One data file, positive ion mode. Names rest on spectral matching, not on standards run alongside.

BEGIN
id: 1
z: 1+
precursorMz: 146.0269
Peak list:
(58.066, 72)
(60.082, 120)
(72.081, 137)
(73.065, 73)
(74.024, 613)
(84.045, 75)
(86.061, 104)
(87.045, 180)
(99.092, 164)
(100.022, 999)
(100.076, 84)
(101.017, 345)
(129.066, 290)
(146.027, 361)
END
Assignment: Ion formula C5H8NO2S+; adduct and structure open. Class: Carboxylic acids and derivatives. Possibly formed in the source. (p = 0.97). Retention 373 s. CE 30.
Peaks:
146.027: C5H8NO2S+ (precursor)
100.022: C4H6NS+
87.045: C4H7O2+
86.061: C4H8NO+
84.045: C4H6NO+
74.024: C2H4NO2+
58.066: C3H8N+

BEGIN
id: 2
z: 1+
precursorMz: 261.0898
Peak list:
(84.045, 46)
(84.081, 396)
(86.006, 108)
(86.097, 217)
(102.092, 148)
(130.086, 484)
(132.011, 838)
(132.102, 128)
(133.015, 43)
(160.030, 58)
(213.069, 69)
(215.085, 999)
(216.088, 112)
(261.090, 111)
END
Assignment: Ion C10H17N2O4S+, likely [M+H]+ of C10H16N2O4S; structure open. Class: Carboxylic acids and derivatives. (p = 0.78). Retention 366 s. CE 30.
Peaks:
261.090: C10H17N2O4S+ (precursor)
215.085: C9H15N2O2S+
213.069: C9H13N2O2S+
132.102: C6H14NO2+
132.011: C4H6NO2S+
130.086: C6H12NO2+
102.092: C5H12NO+
86.097: C5H12N+
86.006: C3H4NS+
84.081: C5H10N+
84.045: C4H6NO+

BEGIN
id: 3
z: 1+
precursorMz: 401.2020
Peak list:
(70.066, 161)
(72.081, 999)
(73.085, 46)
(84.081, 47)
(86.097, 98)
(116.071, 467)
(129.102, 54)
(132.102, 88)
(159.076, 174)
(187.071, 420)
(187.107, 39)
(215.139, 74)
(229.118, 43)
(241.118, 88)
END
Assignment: Ion C17H29N4O7+, likely [M+H]+ of C17H28N4O7; structure open. (p = 0.96). Retention 372 s. CE 30.
Peaks:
241.118: C11H17N2O4+
229.118: C10H17N2O4+
215.139: C10H19N2O3+
187.071: C7H11N2O4+
159.076: C6H11N2O3+
132.102: C6H14NO2+
129.102: C6H13N2O+
116.071: C5H10NO2+
86.097: C5H12N+
84.081: C5H10N+
72.081: C4H10N+
70.066: C4H8N+

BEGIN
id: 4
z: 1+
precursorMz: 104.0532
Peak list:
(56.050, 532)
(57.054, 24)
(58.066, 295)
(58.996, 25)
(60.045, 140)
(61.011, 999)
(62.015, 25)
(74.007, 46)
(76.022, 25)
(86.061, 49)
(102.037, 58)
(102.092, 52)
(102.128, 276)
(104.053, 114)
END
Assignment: Ion formula C4H10NS+; adduct and structure open. Possibly formed in the source. (p = 1.00). Retention 373 s. CE 30.
Peaks:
104.053: C4H10NS+ (precursor)
74.007: C2H4NS+
61.011: C2H5S+
58.066: C3H8N+
56.050: C3H6N+

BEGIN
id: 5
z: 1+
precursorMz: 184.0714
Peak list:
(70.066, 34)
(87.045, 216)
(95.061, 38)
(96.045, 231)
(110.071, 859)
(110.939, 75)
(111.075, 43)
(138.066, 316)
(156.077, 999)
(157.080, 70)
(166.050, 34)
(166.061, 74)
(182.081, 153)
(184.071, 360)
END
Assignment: Ion formula C7H10N3O3+; adduct and structure open. Class: Carboxylic acids and derivatives. (p = 1.00). Retention 370 s. CE 30.
Peaks:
184.071: C7H10N3O3+ (precursor)
166.061: C7H8N3O2+
156.077: C6H10N3O2+
138.066: C6H8N3O+
110.071: C5H8N3+
96.045: C5H6NO+
87.045: C4H7O2+

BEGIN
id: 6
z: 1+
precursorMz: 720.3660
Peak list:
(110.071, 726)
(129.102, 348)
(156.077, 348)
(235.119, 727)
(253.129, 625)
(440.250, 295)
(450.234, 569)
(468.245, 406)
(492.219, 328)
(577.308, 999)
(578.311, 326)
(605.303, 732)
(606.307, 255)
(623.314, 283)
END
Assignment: Ion C32H50N9O10+, likely [M+H]+ of C32H49N9O10; structure open. (p = 0.92). Retention 367 s. CE 30.
Peaks:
623.314: C27H43N8O9+
605.303: C27H41N8O8+
577.308: C26H41N8O7+
492.219: C21H30N7O7+
156.077: C6H10N3O2+
129.102: C6H13N2O+
110.071: C5H8N3+

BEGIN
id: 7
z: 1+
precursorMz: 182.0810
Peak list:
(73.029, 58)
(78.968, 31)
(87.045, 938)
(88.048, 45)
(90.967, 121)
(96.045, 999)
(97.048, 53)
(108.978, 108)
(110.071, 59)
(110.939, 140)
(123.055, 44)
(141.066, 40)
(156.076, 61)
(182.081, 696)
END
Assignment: Ion formula C9H12NO3+; adduct and structure open. (p = 0.99). Retention 365 s. CE 30.
Peaks:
182.081: C9H12NO3+ (precursor)
96.045: C5H6NO+
87.045: C4H7O2+
73.029: C3H5O2+

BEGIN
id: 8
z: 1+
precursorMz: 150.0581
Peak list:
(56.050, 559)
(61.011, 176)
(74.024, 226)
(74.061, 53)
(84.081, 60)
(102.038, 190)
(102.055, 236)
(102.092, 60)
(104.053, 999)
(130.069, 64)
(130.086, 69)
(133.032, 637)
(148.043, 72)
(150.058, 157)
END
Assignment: C5H11NO2S, seen as [M+H]+. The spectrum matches Methionine, CSCCC(N)C(=O)O (MSI level 2). Belongs to Organic acids and derivatives > Carboxylic acids and derivatives. Retention 370 s. CE 30.
Peaks:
150.058: C5H12NO2S+ (precursor)
133.032: C5H9O2S+
104.053: C4H10NS+
102.055: C4H8NO2+
74.061: C3H8NO+
74.024: C2H4NO2+
61.011: C2H5S+
56.050: C3H6N+

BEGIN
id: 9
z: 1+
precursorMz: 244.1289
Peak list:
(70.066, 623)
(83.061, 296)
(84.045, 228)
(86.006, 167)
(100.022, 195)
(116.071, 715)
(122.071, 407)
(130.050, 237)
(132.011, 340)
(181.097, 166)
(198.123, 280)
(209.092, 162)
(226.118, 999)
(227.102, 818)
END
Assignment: Ion C10H18N3O4+, likely [M+H]+ of C10H17N3O4; structure open. Class: Carboxylic acids and derivatives. (p = 0.98). Retention 370 s. CE 30.
Peaks:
227.102: C10H15N2O4+
226.118: C10H16N3O3+
209.092: C10H13N2O3+
198.123: C9H16N3O2+
181.097: C9H13N2O2+
130.050: C5H8NO3+
122.071: C6H8N3+
116.071: C5H10NO2+
84.045: C4H6NO+
83.061: C4H7N2+
70.066: C4H8N+
Ranked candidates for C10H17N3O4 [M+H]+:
0.43 glutaminylproline, NC(=O)CCC(N)C(=O)N1CCCC1C(=O)O
0.57 not listed

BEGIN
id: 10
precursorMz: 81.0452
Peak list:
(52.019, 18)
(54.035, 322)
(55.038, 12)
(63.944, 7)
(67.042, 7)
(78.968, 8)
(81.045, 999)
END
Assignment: No confident match or formula. Retention 365 s. CE 30.

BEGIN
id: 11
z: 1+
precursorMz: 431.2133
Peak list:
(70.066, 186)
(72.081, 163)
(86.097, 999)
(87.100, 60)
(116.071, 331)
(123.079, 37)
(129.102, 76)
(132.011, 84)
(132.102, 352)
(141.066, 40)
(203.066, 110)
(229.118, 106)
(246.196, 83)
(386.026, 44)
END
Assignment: Ion C18H31N4O8+, likely [M+H]+ of C18H30N4O8; structure open. (p = 0.93). Retention 369 s. CE 30.
Peaks:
229.118: C10H17N2O4+
203.066: C7H11N2O5+
132.102: C6H14NO2+
129.102: C6H13N2O+
116.071: C5H10NO2+
86.097: C5H12N+
72.081: C4H10N+
70.066: C4H8N+
Ranked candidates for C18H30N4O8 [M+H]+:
0.09 CC(C)CC(NC(=O)C(CC(=O)O)NC(=O)C(N)CO)C(=O)N1CCCC1C(=O)O (in silico)
0.03 CCC(C)C(NC(=O)C(CC(=O)O)NC(=O)C(N)CO)C(=O)N1CCCC1C(=O)O (in silico)
0.88 not listed

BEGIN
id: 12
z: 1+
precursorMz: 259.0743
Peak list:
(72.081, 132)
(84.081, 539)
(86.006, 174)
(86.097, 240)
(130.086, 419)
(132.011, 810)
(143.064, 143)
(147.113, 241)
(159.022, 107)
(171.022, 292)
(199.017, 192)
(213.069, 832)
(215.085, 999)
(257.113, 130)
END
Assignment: Best formula C10H14N2O4S as [M+H]+; not identified further. Retention 368 s. CE 30.
Peaks:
215.085: C9H15N2O2S+
213.069: C9H13N2O2S+
199.017: C7H7N2O3S+
171.022: C6H7N2O2S+
159.022: C5H7N2O2S+
143.064: C6H11N2S+
132.011: C4H6NO2S+
130.086: C6H12NO2+
86.097: C5H12N+
86.006: C3H4NS+
84.081: C5H10N+
72.081: C4H10N+

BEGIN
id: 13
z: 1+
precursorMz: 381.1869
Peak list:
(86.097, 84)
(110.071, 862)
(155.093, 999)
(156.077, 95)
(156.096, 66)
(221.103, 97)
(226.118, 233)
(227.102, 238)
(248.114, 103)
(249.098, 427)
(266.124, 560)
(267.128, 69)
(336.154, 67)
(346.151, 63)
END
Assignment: Ion C16H25N6O5+, likely [M+H]+ of C16H24N6O5; structure open. Class: Carboxylic acids and derivatives. (p = 0.98). Retention 370 s. CE 30.
Peaks:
346.151: C16H20N5O4+
266.124: C11H16N5O3+
249.098: C11H13N4O3+
248.114: C11H14N5O2+
227.102: C10H15N2O4+
226.118: C10H16N3O3+
221.103: C10H13N4O2+
156.077: C6H10N3O2+
155.093: C6H11N4O+
110.071: C5H8N3+
86.097: C5H12N+
Ranked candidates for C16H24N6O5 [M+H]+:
0.43 NC(=O)CCC(NC(=O)C(N)Cc1cnc[nH]1)C(=O)N1CCCC1C(=O)O
0.57 not listed

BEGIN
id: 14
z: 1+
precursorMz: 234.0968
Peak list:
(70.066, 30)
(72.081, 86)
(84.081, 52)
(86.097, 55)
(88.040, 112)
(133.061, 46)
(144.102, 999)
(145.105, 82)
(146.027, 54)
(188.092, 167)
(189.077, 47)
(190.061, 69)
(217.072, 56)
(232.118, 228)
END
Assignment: Ion C9H16NO6+, likely [M+H]+ of C9H15NO6; structure open. Class: Carboxylic acids and derivatives. (p = 0.95). Retention 367 s. CE 30.
Peaks:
217.072: C9H13O6+
189.077: C8H13O5+
188.092: C8H14NO4+
144.102: C7H14NO2+
88.040: C3H6NO2+
86.097: C5H12N+
84.081: C5H10N+
72.081: C4H10N+

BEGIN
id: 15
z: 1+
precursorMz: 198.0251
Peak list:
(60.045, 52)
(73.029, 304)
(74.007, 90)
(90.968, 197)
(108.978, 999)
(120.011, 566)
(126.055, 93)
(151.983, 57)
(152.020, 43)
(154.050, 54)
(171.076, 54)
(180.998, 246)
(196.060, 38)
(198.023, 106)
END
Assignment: Ion C5H12NO3S2+, likely [M+H]+ of C5H11NO3S2; structure open. Class: Carboxylic acids and derivatives. (p = 0.97). Retention 366 s. CE 30.
Peaks:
180.998: C5H9O3S2+
152.020: C4H10NOS2+
151.983: C3H6NO2S2+
120.011: C3H6NO2S+
108.978: C2H5OS2+
90.968: C2H3S2+
74.007: C2H4NS+
73.029: C3H5O2+
60.045: C2H6NO+
Ranked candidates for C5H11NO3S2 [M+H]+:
0.29 S-(2-Hydroxyethylmercapto)-cysteine, NC(CSSCCO)C(=O)O
0.03 CC(O)SSCC(N)C(=O)O (in silico)
0.68 not listed

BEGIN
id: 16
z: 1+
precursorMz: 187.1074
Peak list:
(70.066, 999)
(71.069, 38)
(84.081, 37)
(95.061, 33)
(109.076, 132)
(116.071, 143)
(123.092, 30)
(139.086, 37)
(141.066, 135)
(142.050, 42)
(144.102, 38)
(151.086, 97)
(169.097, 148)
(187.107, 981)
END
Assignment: Ion formula C8H15N2O3+; adduct and structure open. (p = 1.00). Retention 367 s. CE 30.
Peaks:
187.107: C8H15N2O3+ (precursor)
169.097: C8H13N2O2+
151.086: C8H11N2O+
142.050: C6H8NO3+
141.066: C6H9N2O2+
116.071: C5H10NO2+
109.076: C6H9N2+
70.066: C4H8N+

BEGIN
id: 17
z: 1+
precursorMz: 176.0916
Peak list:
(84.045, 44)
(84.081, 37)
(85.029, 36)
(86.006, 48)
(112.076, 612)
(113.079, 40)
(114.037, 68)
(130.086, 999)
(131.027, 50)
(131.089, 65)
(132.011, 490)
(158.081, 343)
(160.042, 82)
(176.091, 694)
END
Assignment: Ion C7H14NO4+, likely [M+H]+ of C7H13NO4; structure open. (p = 1.00). Retention 369 s. CE 30.
Peaks:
176.091: C7H14NO4+ (precursor)
158.081: C7H12NO3+
130.086: C6H12NO2+
112.076: C6H10NO+
84.045: C4H6NO+
Ranked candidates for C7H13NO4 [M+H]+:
0.17 2-(ethylamino)pentanedioic acid, CCNC(CCC(=O)O)C(=O)O
0.83 not listed

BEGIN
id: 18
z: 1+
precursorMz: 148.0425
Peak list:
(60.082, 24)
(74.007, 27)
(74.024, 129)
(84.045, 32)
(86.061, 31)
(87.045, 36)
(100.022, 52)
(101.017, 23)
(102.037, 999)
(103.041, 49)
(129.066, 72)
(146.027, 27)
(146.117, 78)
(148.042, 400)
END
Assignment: Ion C5H10NO2S+, likely [M+H]+ of C5H9NO2S; structure open. Class: Carboxylic acids and derivatives. (p = 0.93). Retention 364 s. CE 30.
Peaks:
148.042: C5H10NO2S+ (precursor)
102.037: C4H8NS+
100.022: C4H6NS+
74.024: C2H4NO2+

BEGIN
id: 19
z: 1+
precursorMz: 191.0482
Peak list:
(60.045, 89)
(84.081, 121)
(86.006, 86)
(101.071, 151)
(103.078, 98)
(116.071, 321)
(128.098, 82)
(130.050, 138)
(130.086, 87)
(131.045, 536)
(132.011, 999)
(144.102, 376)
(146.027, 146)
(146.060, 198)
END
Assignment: Ion C6H11N2O3S+, likely [M+H]+ of C6H10N2O3S; structure open. Class: Carboxylic acids and derivatives. (p = 0.92). Retention 372 s. CE 30.
Peaks:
146.027: C5H8NO2S+
132.011: C4H6NO2S+
131.045: C4H7N2O3+
130.050: C5H8NO3+
116.071: C5H10NO2+
101.071: C4H9N2O+
86.006: C3H4NS+
84.081: C5H10N+
60.045: C2H6NO+

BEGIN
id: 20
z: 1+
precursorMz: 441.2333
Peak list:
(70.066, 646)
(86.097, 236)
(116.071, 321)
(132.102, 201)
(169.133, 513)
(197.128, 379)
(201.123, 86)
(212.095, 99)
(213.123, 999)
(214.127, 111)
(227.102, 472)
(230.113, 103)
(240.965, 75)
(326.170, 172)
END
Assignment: Ion C20H33N4O7+, likely [M+H]+ of C20H32N4O7; structure open. (p = 0.99). Retention 367 s. CE 30.
Peaks:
326.170: C15H24N3O5+
230.113: C9H16N3O4+
227.102: C10H15N2O4+
213.123: C10H17N2O3+
201.123: C9H17N2O3+
197.128: C10H17N2O2+
169.133: C9H17N2O+
132.102: C6H14NO2+
116.071: C5H10NO2+
86.097: C5H12N+
70.066: C4H8N+
Ranked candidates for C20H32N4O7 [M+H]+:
0.11 CC(C)C(NC(=O)C1CCCN1)C(=O)NC(CCC(=O)O)C(=O)N1CCCC1C(=O)O (in silico)
0.89 not listed

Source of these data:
Sample origin: Mus musculus gut microbiota
Instrument: Thermo Q Exactive Orbitrap
Study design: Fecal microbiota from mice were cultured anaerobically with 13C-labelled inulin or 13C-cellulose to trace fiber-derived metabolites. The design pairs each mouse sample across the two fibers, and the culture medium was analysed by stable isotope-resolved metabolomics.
Material: culture medium of fecal microbiota
Treatment: 13C-cellulose
Method: HILIC positive mode
Time: 24 h
Dose: 4 g/L
Title: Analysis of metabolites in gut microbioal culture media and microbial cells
